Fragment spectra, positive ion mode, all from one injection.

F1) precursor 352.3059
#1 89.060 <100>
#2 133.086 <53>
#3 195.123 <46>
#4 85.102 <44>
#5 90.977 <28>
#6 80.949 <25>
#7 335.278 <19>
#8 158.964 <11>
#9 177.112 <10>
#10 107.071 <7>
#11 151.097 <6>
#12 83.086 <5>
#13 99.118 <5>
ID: Likely formula C18H38O5 ([M+NH4]+, ion C18H42NO5+). Class: Organooxygen compounds. Elutes at 34.2 min.
Annotated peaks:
  m/z 83.086 C6H11+
  m/z 85.102 C6H13+
  m/z 99.118 C7H15+
  m/z 107.071 C4H11O3+
  m/z 151.097 C6H15O4+
  m/z 195.123 C8H19O5+
Structure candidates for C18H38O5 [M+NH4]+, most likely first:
  0.20 2-[2-[2-(2-decoxyethoxy)ethoxy]ethoxy]ethanol, CCCCCCCCCCOCCOCCOCCOCCO
  0.05 2-[2-[2-[2-(8-methylnonoxy)ethoxy]ethoxy]ethoxy]ethanol, CC(C)CCCCCCCOCCOCCOCCOCCO
  0.75 something else

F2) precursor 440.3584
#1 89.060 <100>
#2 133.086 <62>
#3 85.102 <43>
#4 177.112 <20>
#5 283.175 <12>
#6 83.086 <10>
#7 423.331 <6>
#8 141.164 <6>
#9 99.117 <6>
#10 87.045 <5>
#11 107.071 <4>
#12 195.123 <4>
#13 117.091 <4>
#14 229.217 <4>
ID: Likely formula C22H46O7 ([M+NH4]+, ion C22H50NO7+). Class: Organooxygen compounds. Elutes at 34.0 min.
Annotated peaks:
  m/z 83.086 C6H11+
  m/z 85.102 C6H13+
  m/z 87.045 C4H7O2+
  m/z 89.060 C4H9O2+
  m/z 99.117 C7H15+
  m/z 107.071 C4H11O3+
  m/z 117.091 C6H13O2+
  m/z 133.086 C6H13O3+
  m/z 141.164 C10H21+
  m/z 195.123 C8H19O5+
Structure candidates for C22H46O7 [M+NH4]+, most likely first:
  0.45 CCCCCCCCCCOCCOCCOCCOCCOCCOCCO
  0.06 CC(C)CCCCCCCOCCOCCOCCOCCOCCOCCO
  0.49 something else

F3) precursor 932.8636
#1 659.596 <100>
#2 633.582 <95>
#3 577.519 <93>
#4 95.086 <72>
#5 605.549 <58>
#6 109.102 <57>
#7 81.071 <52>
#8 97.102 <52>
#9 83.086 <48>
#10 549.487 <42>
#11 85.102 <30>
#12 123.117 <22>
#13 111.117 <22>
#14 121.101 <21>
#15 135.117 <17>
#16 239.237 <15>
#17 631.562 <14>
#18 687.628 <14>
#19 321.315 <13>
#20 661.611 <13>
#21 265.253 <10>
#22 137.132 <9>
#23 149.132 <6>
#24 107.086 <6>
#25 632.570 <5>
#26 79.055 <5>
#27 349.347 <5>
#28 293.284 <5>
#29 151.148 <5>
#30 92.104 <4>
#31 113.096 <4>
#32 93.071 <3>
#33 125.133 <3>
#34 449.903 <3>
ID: Level 3: TG 56:2 | C59H110O6 | [M+NH4]+. Elutes at 34.0 min.
Annotated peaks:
  m/z 79.055 C6H7+
  m/z 81.071 C6H9+
  m/z 83.086 C6H11+
  m/z 85.102 C6H13+
  m/z 95.086 C7H11+
  m/z 97.102 C7H13+
  m/z 107.086 C8H11+
  m/z 109.102 C8H13+
  m/z 111.117 C8H15+
  m/z 121.101 C9H13+
  m/z 123.117 C9H15+
  m/z 135.117 C10H15+
  m/z 149.132 C11H17+
  m/z 151.148 C11H19+
  m/z 265.253 C18H33O+
  m/z 349.347 C24H45O+

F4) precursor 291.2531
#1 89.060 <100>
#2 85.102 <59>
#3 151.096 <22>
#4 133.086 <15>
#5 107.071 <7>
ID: Likely formula C16H34O4 ([M+H]+, ion C16H35O4+). Class: Organooxygen compounds. Elutes at 34.1 min.
Annotated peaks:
  m/z 85.102 C6H13+
  m/z 107.071 C4H11O3+
  m/z 151.096 C6H15O4+
Structure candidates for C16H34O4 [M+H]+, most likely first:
  0.30 2-[2-(2-decoxyethoxy)ethoxy]ethanol, CCCCCCCCCCOCCOCCOCCO
  0.16 2-[2-[2-(8-methylnonoxy)ethoxy]ethoxy]ethanol, CC(C)CCCCCCCOCCOCCOCCO
  0.06 2-[2-[2-(7-methylnonoxy)ethoxy]ethoxy]ethanol, CCC(C)CCCCCCOCCOCCOCCO
  0.06 2-[2-[2-(3-methylnonoxy)ethoxy]ethoxy]ethanol, CCCCCCC(C)CCOCCOCCOCCO
  0.42 something else

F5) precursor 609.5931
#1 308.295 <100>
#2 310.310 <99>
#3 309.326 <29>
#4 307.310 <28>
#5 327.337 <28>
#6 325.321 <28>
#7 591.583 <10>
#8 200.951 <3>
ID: Not annotated. Elutes at 33.9 min.

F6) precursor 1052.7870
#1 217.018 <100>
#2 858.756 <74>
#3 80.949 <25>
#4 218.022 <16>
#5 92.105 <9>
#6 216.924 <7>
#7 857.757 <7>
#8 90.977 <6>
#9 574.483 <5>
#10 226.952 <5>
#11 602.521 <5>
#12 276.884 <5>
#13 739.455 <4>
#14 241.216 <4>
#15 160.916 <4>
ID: Not annotated. Elutes at 33.9 min.

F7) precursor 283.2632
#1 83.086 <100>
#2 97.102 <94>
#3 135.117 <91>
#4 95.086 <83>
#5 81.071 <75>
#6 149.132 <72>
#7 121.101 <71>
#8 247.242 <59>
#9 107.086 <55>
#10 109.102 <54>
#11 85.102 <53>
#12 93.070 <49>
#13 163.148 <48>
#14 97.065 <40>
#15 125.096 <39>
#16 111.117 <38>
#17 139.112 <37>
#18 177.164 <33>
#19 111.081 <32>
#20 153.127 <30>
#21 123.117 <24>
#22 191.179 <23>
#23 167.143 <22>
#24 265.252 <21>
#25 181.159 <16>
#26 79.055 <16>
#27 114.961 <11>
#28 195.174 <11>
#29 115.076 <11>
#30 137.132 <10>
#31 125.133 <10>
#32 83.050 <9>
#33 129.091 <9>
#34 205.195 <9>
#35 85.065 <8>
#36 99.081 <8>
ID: Ion formula C18H35O2+; adduct and structure open. Elutes at 34.2 min.
Annotated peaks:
  m/z 79.055 C6H7+
  m/z 81.071 C6H9+
  m/z 83.050 C5H7O+
  m/z 83.086 C6H11+
  m/z 85.065 C5H9O+
  m/z 85.102 C6H13+
  m/z 93.070 C7H9+
  m/z 95.086 C7H11+
  m/z 97.065 C6H9O+
  m/z 97.102 C7H13+
  m/z 99.081 C6H11O+
  m/z 107.086 C8H11+
  m/z 109.102 C8H13+
  m/z 111.081 C7H11O+
  m/z 111.117 C8H15+
  m/z 115.076 C6H11O2+
  m/z 121.101 C9H13+
  m/z 123.117 C9H15+
  m/z 125.096 C8H13O+
  m/z 125.133 C9H17+
  m/z 129.091 C7H13O2+
  m/z 135.117 C10H15+
  m/z 137.132 C10H17+
  m/z 139.112 C9H15O+
  m/z 149.132 C11H17+
  m/z 153.127 C10H17O+
  m/z 167.143 C11H19O+
  m/z 181.159 C12H21O+
  m/z 195.174 C13H23O+
  m/z 205.195 C15H25+

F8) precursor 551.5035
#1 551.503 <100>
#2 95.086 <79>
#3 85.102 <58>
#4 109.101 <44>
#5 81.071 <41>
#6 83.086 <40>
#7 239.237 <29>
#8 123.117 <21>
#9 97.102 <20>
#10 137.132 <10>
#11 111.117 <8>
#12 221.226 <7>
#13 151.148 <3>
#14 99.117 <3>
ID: Ion formula C35H67O4+; adduct and structure open. Class: Glycerolipids. Elutes at 33.9 min.
Annotated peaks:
  m/z 81.071 C6H9+
  m/z 83.086 C6H11+
  m/z 85.102 C6H13+
  m/z 95.086 C7H11+
  m/z 97.102 C7H13+
  m/z 109.101 C8H13+
  m/z 111.117 C8H15+
  m/z 123.117 C9H15+
  m/z 137.132 C10H17+
  m/z 551.503 C35H67O4+ precursor

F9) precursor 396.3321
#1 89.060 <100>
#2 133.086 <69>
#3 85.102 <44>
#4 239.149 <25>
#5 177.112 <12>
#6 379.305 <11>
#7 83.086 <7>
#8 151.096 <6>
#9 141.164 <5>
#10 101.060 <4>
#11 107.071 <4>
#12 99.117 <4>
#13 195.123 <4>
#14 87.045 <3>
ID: Likely formula C20H42O6 ([M+NH4]+, ion C20H46NO6+). Class: Organooxygen compounds. Elutes at 34.2 min.
Annotated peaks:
  m/z 83.086 C6H11+
  m/z 85.102 C6H13+
  m/z 89.060 C4H9O2+
  m/z 101.060 C5H9O2+
  m/z 133.086 C6H13O3+
  m/z 141.164 C10H21+
  m/z 151.096 C6H15O4+
  m/z 177.112 C8H17O4+
  m/z 239.149 C10H23O6+
Structure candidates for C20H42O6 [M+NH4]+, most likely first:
  0.52 2-[2-[2-[2-(2-decoxyethoxy)ethoxy]ethoxy]ethoxy]ethanol, CCCCCCCCCCOCCOCCOCCOCCOCCO
  0.06 CCCCC(C)CCCCOCCOCCOCCOCCOCCO
  0.05 CCCCCCC(C)CCOCCOCCOCCOCCOCCO
  0.04 CC(C)CCCCCCCOCCOCCOCCOCCOCCO
  0.04 CCCCCC(C)CCCOCCOCCOCCOCCOCCO
  0.29 something else

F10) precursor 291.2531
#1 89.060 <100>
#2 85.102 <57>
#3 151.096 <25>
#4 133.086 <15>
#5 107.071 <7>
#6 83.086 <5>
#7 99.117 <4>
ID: Likely formula C16H34O4 ([M+H]+, ion C16H35O4+). Class: Organooxygen compounds. Elutes at 33.8 min.
Annotated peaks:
  m/z 83.086 C6H11+
  m/z 85.102 C6H13+
  m/z 99.117 C7H15+
  m/z 107.071 C4H11O3+
  m/z 151.096 C6H15O4+
Structure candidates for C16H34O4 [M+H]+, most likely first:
  0.30 2-[2-(2-decoxyethoxy)ethoxy]ethanol, CCCCCCCCCCOCCOCCOCCO
  0.16 2-[2-[2-(8-methylnonoxy)ethoxy]ethoxy]ethanol, CC(C)CCCCCCCOCCOCCOCCO
  0.06 2-[2-[2-(7-methylnonoxy)ethoxy]ethoxy]ethanol, CCC(C)CCCCCCOCCOCCOCCO
  0.06 2-[2-[2-(3-methylnonoxy)ethoxy]ethoxy]ethanol, CCCCCCC(C)CCOCCOCCOCCO
  0.42 something else

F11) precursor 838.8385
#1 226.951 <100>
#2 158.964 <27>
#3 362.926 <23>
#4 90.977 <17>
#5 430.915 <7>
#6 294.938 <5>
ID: Unassigned. Elutes at 34.2 min.

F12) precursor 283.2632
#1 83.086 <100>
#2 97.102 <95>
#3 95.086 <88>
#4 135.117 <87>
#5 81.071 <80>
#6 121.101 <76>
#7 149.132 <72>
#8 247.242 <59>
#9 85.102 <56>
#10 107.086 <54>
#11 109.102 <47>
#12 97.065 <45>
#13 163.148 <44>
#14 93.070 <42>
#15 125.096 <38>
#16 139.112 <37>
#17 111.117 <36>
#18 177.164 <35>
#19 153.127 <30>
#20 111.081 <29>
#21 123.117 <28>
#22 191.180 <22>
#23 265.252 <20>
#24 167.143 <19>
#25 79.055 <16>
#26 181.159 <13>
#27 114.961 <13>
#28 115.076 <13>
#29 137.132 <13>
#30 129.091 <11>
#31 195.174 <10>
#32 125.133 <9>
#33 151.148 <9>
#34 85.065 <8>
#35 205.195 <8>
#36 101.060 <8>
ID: Ion formula C18H35O2+; adduct and structure open. Elutes at 33.9 min.
Annotated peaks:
  m/z 79.055 C6H7+
  m/z 81.071 C6H9+
  m/z 83.086 C6H11+
  m/z 85.065 C5H9O+
  m/z 85.102 C6H13+
  m/z 93.070 C7H9+
  m/z 95.086 C7H11+
  m/z 97.065 C6H9O+
  m/z 97.102 C7H13+
  m/z 101.060 C5H9O2+
  m/z 107.086 C8H11+
  m/z 109.102 C8H13+
  m/z 111.081 C7H11O+
  m/z 111.117 C8H15+
  m/z 115.076 C6H11O2+
  m/z 121.101 C9H13+
  m/z 123.117 C9H15+
  m/z 125.096 C8H13O+
  m/z 125.133 C9H17+
  m/z 129.091 C7H13O2+
  m/z 135.117 C10H15+
  m/z 137.132 C10H17+
  m/z 139.112 C9H15O+
  m/z 149.132 C11H17+
  m/z 151.148 C11H19+
  m/z 153.127 C10H17O+
  m/z 167.143 C11H19O+
  m/z 181.159 C12H21O+
  m/z 205.195 C15H25+

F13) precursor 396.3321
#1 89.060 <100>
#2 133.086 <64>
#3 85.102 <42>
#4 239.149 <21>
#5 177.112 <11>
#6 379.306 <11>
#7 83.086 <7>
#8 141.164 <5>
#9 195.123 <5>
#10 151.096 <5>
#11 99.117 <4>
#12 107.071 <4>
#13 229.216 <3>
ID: Likely formula C20H42O6 ([M+NH4]+, ion C20H46NO6+). Class: Organooxygen compounds. Elutes at 33.9 min.
Annotated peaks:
  m/z 83.086 C6H11+
  m/z 85.102 C6H13+
  m/z 89.060 C4H9O2+
  m/z 133.086 C6H13O3+
  m/z 141.164 C10H21+
  m/z 151.096 C6H15O4+
  m/z 177.112 C8H17O4+
  m/z 195.123 C8H19O5+
  m/z 239.149 C10H23O6+
  m/z 379.306 C20H43O6+
Structure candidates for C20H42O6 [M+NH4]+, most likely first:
  0.52 2-[2-[2-[2-(2-decoxyethoxy)ethoxy]ethoxy]ethoxy]ethanol, CCCCCCCCCCOCCOCCOCCOCCOCCO
  0.06 CCCCC(C)CCCCOCCOCCOCCOCCOCCO
  0.05 CCCCCCC(C)CCOCCOCCOCCOCCOCCO
  0.04 CC(C)CCCCCCCOCCOCCOCCOCCOCCO
  0.04 CCCCCC(C)CCCOCCOCCOCCOCCOCCO
  0.29 something else

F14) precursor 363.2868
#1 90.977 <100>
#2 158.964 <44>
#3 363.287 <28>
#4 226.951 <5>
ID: No annotation. Elutes at 34.1 min.

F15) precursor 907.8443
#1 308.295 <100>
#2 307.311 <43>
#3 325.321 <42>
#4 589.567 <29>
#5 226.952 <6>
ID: Unassigned. Elutes at 34.2 min.

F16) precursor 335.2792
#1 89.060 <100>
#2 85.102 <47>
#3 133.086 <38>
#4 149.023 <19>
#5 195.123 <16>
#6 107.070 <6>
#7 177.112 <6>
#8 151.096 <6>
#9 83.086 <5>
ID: Likely formula C18H38O5 ([M+H]+, ion C18H39O5+). Class: Organooxygen compounds. Elutes at 34.1 min.
Annotated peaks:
  m/z 83.086 C6H11+
  m/z 85.102 C6H13+
  m/z 107.070 C4H11O3+
  m/z 151.096 C6H15O4+
  m/z 195.123 C8H19O5+
Structure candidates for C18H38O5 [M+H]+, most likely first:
  0.30 2-[2-[2-(2-decoxyethoxy)ethoxy]ethoxy]ethanol, CCCCCCCCCCOCCOCCOCCOCCO
  0.07 2-[2-[2-[2-(3-methylnonoxy)ethoxy]ethoxy]ethoxy]ethanol, CCCCCCC(C)CCOCCOCCOCCOCCO
  0.06 2-[2-[2-[2-(8-methylnonoxy)ethoxy]ethoxy]ethoxy]ethanol, CC(C)CCCCCCCOCCOCCOCCOCCO
  0.03 2-[2-[2-[2-(7-methylnonoxy)ethoxy]ethoxy]ethoxy]ethanol, CCC(C)CCCCCCOCCOCCOCCOCCO
  0.54 something else

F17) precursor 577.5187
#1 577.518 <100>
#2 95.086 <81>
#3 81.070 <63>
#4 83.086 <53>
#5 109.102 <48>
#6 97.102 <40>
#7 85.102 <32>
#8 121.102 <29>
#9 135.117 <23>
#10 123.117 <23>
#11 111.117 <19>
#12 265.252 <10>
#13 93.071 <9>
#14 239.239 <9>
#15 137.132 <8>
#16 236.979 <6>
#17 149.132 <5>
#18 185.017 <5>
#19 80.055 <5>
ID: Ion formula C37H69O4+; adduct and structure open. Class: Glycerolipids. Elutes at 33.9 min.
Annotated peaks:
  m/z 81.070 C6H9+
  m/z 83.086 C6H11+
  m/z 85.102 C6H13+
  m/z 93.071 C7H9+
  m/z 95.086 C7H11+
  m/z 97.102 C7H13+
  m/z 109.102 C8H13+
  m/z 111.117 C8H15+
  m/z 121.102 C9H13+
  m/z 123.117 C9H15+
  m/z 135.117 C10H15+
  m/z 137.132 C10H17+
  m/z 239.239 C16H31O+
  m/z 577.518 C37H69O4+ precursor

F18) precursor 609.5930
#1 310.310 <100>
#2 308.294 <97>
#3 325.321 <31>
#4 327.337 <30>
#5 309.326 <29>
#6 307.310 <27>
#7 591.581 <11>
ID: No annotation. Elutes at 34.2 min.

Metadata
Species: Homo sapiens
Mass spectrometer: Exactive (Thermo Scientific)
Treatment: palmitate
Strain: HepG2
Extract: chloroform/methanol
Material: hepatoma cells
Study: MetaboLights MTBLS582 - GNPS Global Analyses of Selective Insulin Resistance in Hepatocytes due to Palmitate Lipotoxicity
